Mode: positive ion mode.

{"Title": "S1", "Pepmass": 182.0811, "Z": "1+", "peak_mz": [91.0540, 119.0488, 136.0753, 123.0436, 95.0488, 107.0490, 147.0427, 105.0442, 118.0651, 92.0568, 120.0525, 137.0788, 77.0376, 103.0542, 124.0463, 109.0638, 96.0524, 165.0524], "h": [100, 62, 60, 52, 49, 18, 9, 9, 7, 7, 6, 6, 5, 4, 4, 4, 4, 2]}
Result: [M+H]+ of Tyrosine (C9H11NO3); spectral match. NC(Cc1ccc(O)cc1)C(=O)O. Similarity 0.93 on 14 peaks. RT 0.5 min.
Fragment ions: m/z 77.0376 C6H5+ phenyl; m/z 91.0540 C7H7+ benzyl/tropylium; m/z 95.0488 C6H7O+; m/z 103.0542 C8H7+; m/z 107.0490 C7H7O+ hydroxybenzyl; m/z 109.0638 C7H9O+; m/z 118.0651 C8H8N+; m/z 119.0488 C8H7O+; m/z 136.0753 C8H10NO+ tyrosine immonium

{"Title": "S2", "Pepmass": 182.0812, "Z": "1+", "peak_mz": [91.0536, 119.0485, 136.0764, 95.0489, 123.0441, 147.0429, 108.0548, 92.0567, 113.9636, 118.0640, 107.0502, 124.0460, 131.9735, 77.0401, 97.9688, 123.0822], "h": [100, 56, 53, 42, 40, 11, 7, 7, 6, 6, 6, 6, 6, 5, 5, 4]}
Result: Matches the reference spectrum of Tyrosine. Formula C9H11NO3, ion [M+H]+, structure NC(Cc1ccc(O)cc1)C(=O)O. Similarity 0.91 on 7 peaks. RT 0.5 min.
Fragment ions: m/z 91.0536 C7H7+ benzyl/tropylium; m/z 95.0489 C6H7O+; m/z 119.0485 C8H7O+

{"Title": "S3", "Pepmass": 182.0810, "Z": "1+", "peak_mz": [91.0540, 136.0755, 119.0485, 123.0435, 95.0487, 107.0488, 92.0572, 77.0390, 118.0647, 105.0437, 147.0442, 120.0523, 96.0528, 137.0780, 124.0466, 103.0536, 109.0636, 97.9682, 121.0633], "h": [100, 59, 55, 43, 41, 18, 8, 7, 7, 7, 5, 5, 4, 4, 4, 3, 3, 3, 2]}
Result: Tyrosine, C9H11NO3, [M+H]+, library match (level 2). SMILES C(c1ccc(O)cc1)C(N)C(=O)O. Belongs to Organic acids and derivatives > Carboxylic acids and derivatives. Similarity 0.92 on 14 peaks. RT 0.6 min.
Fragment ions: m/z 77.0390 C6H5+ phenyl; m/z 91.0540 C7H7+ benzyl/tropylium; m/z 95.0487 C6H7O+; m/z 103.0536 C8H7+; m/z 107.0488 C7H7O+ hydroxybenzyl; m/z 109.0636 C7H9O+; m/z 118.0647 C8H8N+; m/z 119.0485 C8H7O+; m/z 136.0755 C8H10NO+ tyrosine immonium; m/z 147.0442 C9H7O2+

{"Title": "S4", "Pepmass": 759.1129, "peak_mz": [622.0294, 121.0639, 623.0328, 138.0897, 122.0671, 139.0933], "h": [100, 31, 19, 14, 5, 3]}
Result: Not annotated. RT 0.7 min.

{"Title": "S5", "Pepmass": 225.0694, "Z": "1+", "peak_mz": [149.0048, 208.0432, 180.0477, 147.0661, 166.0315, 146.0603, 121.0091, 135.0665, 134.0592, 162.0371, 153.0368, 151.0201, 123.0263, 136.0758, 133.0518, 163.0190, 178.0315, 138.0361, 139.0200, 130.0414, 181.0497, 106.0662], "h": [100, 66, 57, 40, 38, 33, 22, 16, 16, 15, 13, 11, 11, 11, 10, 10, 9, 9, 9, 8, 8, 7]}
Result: C10H13N2O2S+; most likely C10H12N2O2S as [M+H]+. No structure assigned. RT 1.5 min.
Fragment ions: m/z 134.0592 C8H8NO+; m/z 136.0758 C8H10NO+; m/z 138.0361 C7H8NS+; m/z 139.0200 C7H7OS+; m/z 146.0603 C9H8NO+; m/z 149.0048 C8H5OS+; m/z 151.0201 C8H7OS+; m/z 153.0368 C8H9OS+; m/z 162.0371 C9H8NS+; m/z 166.0315 C8H8NOS+; m/z 178.0315 C9H8NOS+; m/z 180.0477 C9H10NOS+; m/z 208.0432 C10H10NO2S+
Ranked candidates for C10H12N2O2S [M+H]+: NCCc1cc(O)c2c(c1)SCC(=O)N2 (in silico) 0.06; NCCc1cc(O)c2c(c1)SC(=O)CN2 (in silico) 0.04; NCCc1ccc(O)c2c1SC(C=O)N2 0.03; NCCc1ccc(O)c2c1SCC(=O)N2 (in silico) 0.03; other 0.84

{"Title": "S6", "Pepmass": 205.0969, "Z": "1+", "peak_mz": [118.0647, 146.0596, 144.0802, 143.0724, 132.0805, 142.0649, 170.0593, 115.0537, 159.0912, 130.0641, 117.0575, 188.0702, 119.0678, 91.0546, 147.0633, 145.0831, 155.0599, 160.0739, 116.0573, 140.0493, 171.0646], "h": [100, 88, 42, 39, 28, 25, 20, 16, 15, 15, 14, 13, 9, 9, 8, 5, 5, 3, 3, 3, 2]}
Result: Putatively Tryptophan (C11H12N2O2, [M+H]+): NC(Cc1c[nH]c2ccccc12)C(=O)O. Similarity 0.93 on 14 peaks. RT 1.7 min.
Fragment ions: m/z 91.0546 C7H7+; m/z 115.0537 C9H7+; m/z 117.0575 C8H7N+•; m/z 118.0647 C8H8N+; m/z 130.0641 C9H8N+ indolylmethyl (quinolinium); m/z 132.0805 C9H10N+; m/z 142.0649 C10H8N+; m/z 143.0724 C10H9N+•; m/z 144.0802 C10H10N+; m/z 146.0596 C9H8NO+; m/z 159.0912 C10H11N2+ tryptophan immonium; m/z 170.0593 C11H8NO+; m/z 188.0702 C11H10NO2+

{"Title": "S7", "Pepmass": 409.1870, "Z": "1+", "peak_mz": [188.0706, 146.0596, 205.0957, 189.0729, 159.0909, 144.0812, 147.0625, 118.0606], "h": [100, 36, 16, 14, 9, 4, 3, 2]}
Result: Composition C22H25N4O4+; not identified further. Likely class: Indoles and derivatives. RT 1.8 min.
Fragment ions: m/z 146.0596 C9H8NO+; m/z 159.0909 C10H11N2+; m/z 188.0706 C11H10NO2+; m/z 205.0957 C11H13N2O2+
Ranked candidates for C11H12N2O2 [2M+H]+: Tryptophan, NC(Cc1c[nH]c2ccccc12)C(=O)O 0.30; other 0.70

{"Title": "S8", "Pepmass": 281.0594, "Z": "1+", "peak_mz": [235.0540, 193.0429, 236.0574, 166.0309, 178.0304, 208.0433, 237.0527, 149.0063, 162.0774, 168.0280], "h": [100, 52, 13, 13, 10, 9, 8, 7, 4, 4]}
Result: C12H13N2O4S+; most likely C12H12N2O4S as [M+H]+. No structure assigned. RT 2.9 min.
Fragment ions: m/z 166.0309 C8H8NOS+; m/z 193.0429 C9H9N2OS+; m/z 235.0540 C11H11N2O2S+

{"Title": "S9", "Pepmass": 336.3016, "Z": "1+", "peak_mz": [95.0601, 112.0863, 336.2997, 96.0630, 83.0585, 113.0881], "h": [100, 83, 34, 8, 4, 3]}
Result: C20H38N3O+; most likely C20H37N3O as [M+H]+. No structure assigned. RT 6.4 min.
Fragment ions: m/z 95.0601 C5H7N2+; m/z 112.0863 C5H10N3+; m/z 336.2997 C20H38N3O+ (precursor)

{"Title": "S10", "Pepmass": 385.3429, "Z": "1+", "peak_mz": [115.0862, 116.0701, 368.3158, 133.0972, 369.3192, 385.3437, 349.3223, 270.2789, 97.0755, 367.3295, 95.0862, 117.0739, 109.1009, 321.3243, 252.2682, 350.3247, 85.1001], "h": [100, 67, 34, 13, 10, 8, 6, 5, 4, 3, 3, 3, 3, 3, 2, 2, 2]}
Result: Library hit: Ornithine-C17:0; C22H44N2O3; [M+H]+; CCCCCCCCCCCCCCCCC(=O)NC(CCCN)C(=O)O. The spectrum does not place double bonds or branches. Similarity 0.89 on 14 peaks. RT 6.6 min.
Fragment ions: m/z 85.1001 C6H13+; m/z 95.0862 C7H11+; m/z 97.0755 C5H9N2+; m/z 109.1009 C8H13+; m/z 115.0862 C5H11N2O+; m/z 116.0701 C5H10NO2+; m/z 133.0972 C5H13N2O2+; m/z 270.2789 C17H36NO+; m/z 321.3243 C21H41N2+; m/z 368.3158 C22H42NO3+; m/z 385.3437 C22H45N2O3+ (precursor)

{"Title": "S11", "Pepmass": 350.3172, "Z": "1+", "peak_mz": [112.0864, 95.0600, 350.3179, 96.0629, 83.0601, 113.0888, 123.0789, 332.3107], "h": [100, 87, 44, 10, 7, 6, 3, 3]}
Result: C21H40N3O+; most likely C21H39N3O as [M+H]+. No structure assigned. Likely class: Fatty Acyls. RT 6.6 min.
Fragment ions: m/z 83.0601 C4H7N2+; m/z 95.0600 C5H7N2+; m/z 112.0864 C5H10N3+; m/z 350.3179 C21H40N3O+ (precursor)

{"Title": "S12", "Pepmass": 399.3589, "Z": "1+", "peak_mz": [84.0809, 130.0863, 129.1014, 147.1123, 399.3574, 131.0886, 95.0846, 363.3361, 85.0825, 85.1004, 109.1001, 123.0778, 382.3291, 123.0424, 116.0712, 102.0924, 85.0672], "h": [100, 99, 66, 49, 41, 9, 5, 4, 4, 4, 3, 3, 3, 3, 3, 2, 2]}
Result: Level 2: Lys-C17:0 | C23H46N2O3 | [M+H]+ | CCCCCCCCCCCCCCCCC(=O)NC(CCCCN)C(=O)O Branching and double-bond position are not determined by this spectrum. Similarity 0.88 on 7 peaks. RT 6.7 min.
Fragment ions: m/z 84.0809 C5H10N+; m/z 95.0846 C7H11+; m/z 109.1001 C8H13+; m/z 129.1014 C6H13N2O+; m/z 130.0863 C6H12NO2+; m/z 147.1123 C6H15N2O2+; m/z 399.3574 C23H47N2O3+ (precursor)

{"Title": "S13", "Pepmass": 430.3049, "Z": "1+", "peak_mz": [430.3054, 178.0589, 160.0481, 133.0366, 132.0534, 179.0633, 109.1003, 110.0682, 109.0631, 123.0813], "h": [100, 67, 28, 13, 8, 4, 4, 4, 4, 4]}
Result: Composition C23H41N3NaO3+; not identified further. Likely class: Carboxylic acids and derivatives. RT 6.7 min.
Fragment ions: m/z 109.1003 C8H13+; m/z 110.0682 C3H9N3Na+; m/z 132.0534 C5H7N3Na+; m/z 133.0366 C5H6N2NaO+; m/z 160.0481 C6H7N3NaO+; m/z 178.0589 C6H9N3NaO2+; m/z 430.3054 C23H41N3NaO3+ (precursor)

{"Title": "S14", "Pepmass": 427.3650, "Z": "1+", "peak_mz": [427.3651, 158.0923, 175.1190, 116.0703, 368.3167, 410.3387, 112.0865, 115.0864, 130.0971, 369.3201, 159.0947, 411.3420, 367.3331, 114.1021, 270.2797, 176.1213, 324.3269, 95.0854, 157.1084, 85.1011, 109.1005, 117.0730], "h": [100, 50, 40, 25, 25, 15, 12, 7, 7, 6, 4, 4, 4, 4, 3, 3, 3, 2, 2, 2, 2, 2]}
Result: C23H47N4O3+; most likely C23H46N4O3 as [M+H]+. No structure assigned. Likely class: Carboxylic acids and derivatives. RT 6.8 min.
Fragment ions: m/z 95.0854 C7H11+; m/z 112.0865 C5H10N3+; m/z 114.1021 C5H12N3+; m/z 115.0864 C5H11N2O+; m/z 116.0703 C5H10NO2+; m/z 130.0971 C5H12N3O+; m/z 158.0923 C6H12N3O2+; m/z 175.1190 C6H15N4O2+; m/z 427.3651 C23H47N4O3+ (precursor)
Ranked candidates for C23H46N4O3 [M+H]+: CCCCCCCCCCCCCCCCC(=O)NC(CCCNC(=N)N)C(=O)O (in silico) 0.12; other 0.88

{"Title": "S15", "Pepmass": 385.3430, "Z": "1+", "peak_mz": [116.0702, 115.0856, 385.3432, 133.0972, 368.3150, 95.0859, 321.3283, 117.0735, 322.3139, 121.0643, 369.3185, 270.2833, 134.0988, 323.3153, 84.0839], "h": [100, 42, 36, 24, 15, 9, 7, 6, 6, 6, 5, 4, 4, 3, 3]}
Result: Level 2: Ornithine-C17:0 | C22H44N2O3 | [M+H]+ | CCCCCCCCCCCCCCCCC(=O)NC(CCCN)C(=O)O Branching and double-bond position are not determined by this spectrum. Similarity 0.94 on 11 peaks. RT 6.9 min.
Fragment ions: m/z 95.0859 C7H11+; m/z 115.0856 C5H11N2O+; m/z 116.0702 C5H10NO2+; m/z 133.0972 C5H13N2O2+; m/z 368.3150 C22H42NO3+; m/z 385.3432 C22H45N2O3+ (precursor)

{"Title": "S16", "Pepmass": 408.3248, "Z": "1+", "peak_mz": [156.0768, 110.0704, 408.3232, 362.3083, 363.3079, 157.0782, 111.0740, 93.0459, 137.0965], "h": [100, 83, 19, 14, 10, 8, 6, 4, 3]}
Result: C23H42N3O3+; most likely C23H41N3O3 as [M+H]+. No structure assigned. Likely class: Carboxylic acids and derivatives. RT 6.9 min.
Fragment ions: m/z 110.0704 C5H8N3+; m/z 156.0768 C6H10N3O2+; m/z 408.3232 C23H42N3O3+ (precursor)
Ranked candidates for C23H41N3O3 [M+H]+: CCCCCCCCCCCCCCCCC(=O)NC(Cc1ncc[nH]1)C(=O)O 0.25; 2-(heptadecanoylamino)-3-(1H-imidazol-5-yl)propanoic acid, CCCCCCCCCCCCCCCCC(=O)NC(Cc1cnc[nH]1)C(=O)O (in silico) 0.13; other 0.62

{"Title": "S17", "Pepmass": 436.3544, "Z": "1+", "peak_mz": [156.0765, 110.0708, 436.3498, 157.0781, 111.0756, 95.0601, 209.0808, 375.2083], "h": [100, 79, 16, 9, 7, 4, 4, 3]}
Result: [M+H]+, C25H45N3O3, CCCCCCCCCCCCCCCCCCC(=O)NC(Cc1ncc[nH]1)C(=O)O, His-C19:0 [level 2] The spectrum does not place double bonds or branches. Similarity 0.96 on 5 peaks. RT 7.2 min.
Fragment ions: m/z 95.0601 C5H7N2+; m/z 110.0708 C5H8N3+; m/z 156.0765 C6H10N3O2+; m/z 436.3498 C25H46N3O3+ (precursor)

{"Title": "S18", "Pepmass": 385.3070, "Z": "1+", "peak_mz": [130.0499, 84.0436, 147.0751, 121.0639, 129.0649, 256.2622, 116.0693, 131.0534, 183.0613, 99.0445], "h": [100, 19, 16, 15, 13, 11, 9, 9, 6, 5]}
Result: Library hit: Gln-C16:0; C21H40N2O4; [M+H]+; CCCCCCCCCCCCCCCC(=O)NC(CCC(N)=O)C(=O)O. Chain, branch and double-bond positions are not determined. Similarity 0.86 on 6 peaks. RT 7.4 min.
Fragment ions: m/z 84.0436 C4H6NO+; m/z 129.0649 C5H9N2O2+; m/z 130.0499 C5H8NO3+; m/z 147.0751 C5H11N2O3+; m/z 256.2622 C16H34NO+

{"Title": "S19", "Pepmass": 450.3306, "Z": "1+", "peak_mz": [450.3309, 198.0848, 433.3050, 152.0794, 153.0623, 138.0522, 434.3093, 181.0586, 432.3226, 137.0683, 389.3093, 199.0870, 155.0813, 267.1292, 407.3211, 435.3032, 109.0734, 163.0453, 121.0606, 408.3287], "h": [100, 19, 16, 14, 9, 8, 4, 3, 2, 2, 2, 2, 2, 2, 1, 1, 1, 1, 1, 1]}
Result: C23H45N3NaO4+; most likely C23H45N3O4 as [M+Na]+. No structure assigned. Likely class: Carboxylic acids and derivatives. RT 7.7 min.
Fragment ions: m/z 109.0734 C4H10N2Na+; m/z 121.0606 C3H9N2O3+; m/z 137.0683 C5H10N2NaO+; m/z 138.0522 C5H9NNaO2+; m/z 152.0794 C5H11N3NaO+; m/z 153.0623 C5H10N2NaO2+; m/z 155.0813 C7H11N2O2+; m/z 181.0586 C6H10N2NaO3+; m/z 198.0848 C6H13N3NaO3+; m/z 450.3309 C23H45N3NaO4+ (precursor)
Ranked candidates for C23H45N3O4 [M+Na]+: 5-(carbamoylamino)-2-(heptadecanoylamino)pentanoic acid, CCCCCCCCCCCCCCCCC(=O)NC(CCCNC(N)=O)C(=O)O (in silico) 0.19; other 0.81

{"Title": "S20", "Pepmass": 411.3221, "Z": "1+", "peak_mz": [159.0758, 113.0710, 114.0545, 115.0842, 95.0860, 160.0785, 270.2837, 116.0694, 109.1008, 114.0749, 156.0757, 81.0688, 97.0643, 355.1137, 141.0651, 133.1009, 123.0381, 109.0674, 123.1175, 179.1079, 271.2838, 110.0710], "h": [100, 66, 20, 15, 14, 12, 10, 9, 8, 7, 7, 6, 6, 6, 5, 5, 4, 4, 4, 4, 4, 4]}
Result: Composition C23H43N2O4+; not identified further. RT 7.7 min.
Fragment ions: m/z 81.0688 C6H9+; m/z 95.0860 C7H11+; m/z 97.0643 C6H9O+; m/z 109.1008 C8H13+; m/z 113.0710 C5H9N2O+; m/z 114.0545 C5H8NO2+; m/z 116.0694 C5H10NO2+; m/z 133.1009 C10H13+; m/z 141.0651 C6H9N2O2+; m/z 159.0758 C6H11N2O3+

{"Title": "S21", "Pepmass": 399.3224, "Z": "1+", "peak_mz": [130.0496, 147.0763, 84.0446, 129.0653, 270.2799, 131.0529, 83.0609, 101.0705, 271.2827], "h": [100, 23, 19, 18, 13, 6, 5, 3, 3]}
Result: Composition C22H43N2O4+; not identified further. RT 7.7 min.
Fragment ions: m/z 83.0609 C4H7N2+; m/z 84.0446 C4H6NO+; m/z 129.0653 C5H9N2O2+; m/z 130.0496 C5H8NO3+; m/z 147.0763 C5H11N2O3+

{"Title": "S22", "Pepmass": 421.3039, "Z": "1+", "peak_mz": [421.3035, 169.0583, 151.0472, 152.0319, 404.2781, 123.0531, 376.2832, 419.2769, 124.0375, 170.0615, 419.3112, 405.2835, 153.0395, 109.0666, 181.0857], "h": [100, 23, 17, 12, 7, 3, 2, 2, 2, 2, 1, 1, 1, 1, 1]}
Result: C22H42N2NaO4+; most likely C22H42N2O4 as [M+Na]+. No structure assigned. RT 7.7 min.
Fragment ions: m/z 124.0375 C4H7NNaO2+; m/z 151.0472 C5H8N2NaO2+; m/z 152.0319 C5H7NNaO3+; m/z 169.0583 C5H10N2NaO3+; m/z 421.3035 C22H42N2NaO4+ (precursor)
Ranked candidates for C22H42N2O4 [M+Na]+: 5-amino-2-(heptadecanoylamino)-5-oxopentanoic acid, CCCCCCCCCCCCCCCCC(=O)NC(CCC(N)=O)C(=O)O (in silico) 0.15; other 0.85

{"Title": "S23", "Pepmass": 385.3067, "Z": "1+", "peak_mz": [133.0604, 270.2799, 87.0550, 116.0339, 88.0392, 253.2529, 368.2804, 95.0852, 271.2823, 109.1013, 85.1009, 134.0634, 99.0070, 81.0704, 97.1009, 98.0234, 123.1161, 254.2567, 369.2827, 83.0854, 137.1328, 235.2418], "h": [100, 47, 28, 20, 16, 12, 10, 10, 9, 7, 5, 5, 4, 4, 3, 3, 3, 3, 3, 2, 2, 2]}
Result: Composition C21H41N2O4+; not identified further. Likely class: Carboxylic acids and derivatives. RT 7.8 min.
Fragment ions: m/z 85.1009 C6H13+; m/z 87.0550 C3H7N2O+; m/z 88.0392 C3H6NO2+; m/z 95.0852 C7H11+; m/z 99.0070 C4H3O3+; m/z 109.1013 C8H13+; m/z 116.0339 C4H6NO3+; m/z 133.0604 C4H9N2O3+; m/z 253.2529 C17H33O+

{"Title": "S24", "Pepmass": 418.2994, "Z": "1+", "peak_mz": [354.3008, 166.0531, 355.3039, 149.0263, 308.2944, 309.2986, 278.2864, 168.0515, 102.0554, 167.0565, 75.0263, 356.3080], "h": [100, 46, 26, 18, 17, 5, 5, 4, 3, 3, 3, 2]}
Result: C22H44NO4S+; most likely C22H43NO4S as [M+H]+. No structure assigned. Likely class: Carboxylic acids and derivatives. RT 7.8 min.
Fragment ions: m/z 149.0263 C5H9O3S+; m/z 166.0531 C5H12NO3S+; m/z 308.2944 C20H38NO+; m/z 354.3008 C21H40NO3+

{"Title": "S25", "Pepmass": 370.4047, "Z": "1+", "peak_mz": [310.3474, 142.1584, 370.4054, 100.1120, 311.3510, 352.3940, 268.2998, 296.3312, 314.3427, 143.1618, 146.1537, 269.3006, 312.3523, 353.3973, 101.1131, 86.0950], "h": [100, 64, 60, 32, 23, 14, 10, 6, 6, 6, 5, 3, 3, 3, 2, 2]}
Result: C24H52NO+; most likely C24H51NO as [M+H]+. No structure assigned. RT 7.9 min.
Fragment ions: m/z 100.1120 C6H14N+; m/z 142.1584 C9H20N+; m/z 146.1537 C8H20NO+; m/z 268.2998 C18H38N+; m/z 296.3312 C20H42N+; m/z 310.3474 C21H44N+; m/z 352.3940 C24H50N+; m/z 370.4054 C24H52NO+ (precursor)
Ranked candidates for C24H51NO [M+H]+: N,N-dibutylhexadecan-1-amine oxide, CCCCCCCCCCCCCCCC[N+]([O-])(CCCC)CCCC 0.47; other 0.53

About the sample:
MS platform: maXis
Study design: Crude synthetic mixtures of N-acyl amides, made with fatty acids of different chain lengths and unsaturation, were analysed by LC-MS/MS. The spectra serve as reference standards for reverse metabolomics searches of public datasets. There is no biological comparison.
Method: LC-MS/MS positive mode, maXis Q-ToF
Material: synthetic N-acyl amide mixture from C17:0 fatty acid
Run type: standard
Study: Synthetic mixtures of acyl amides
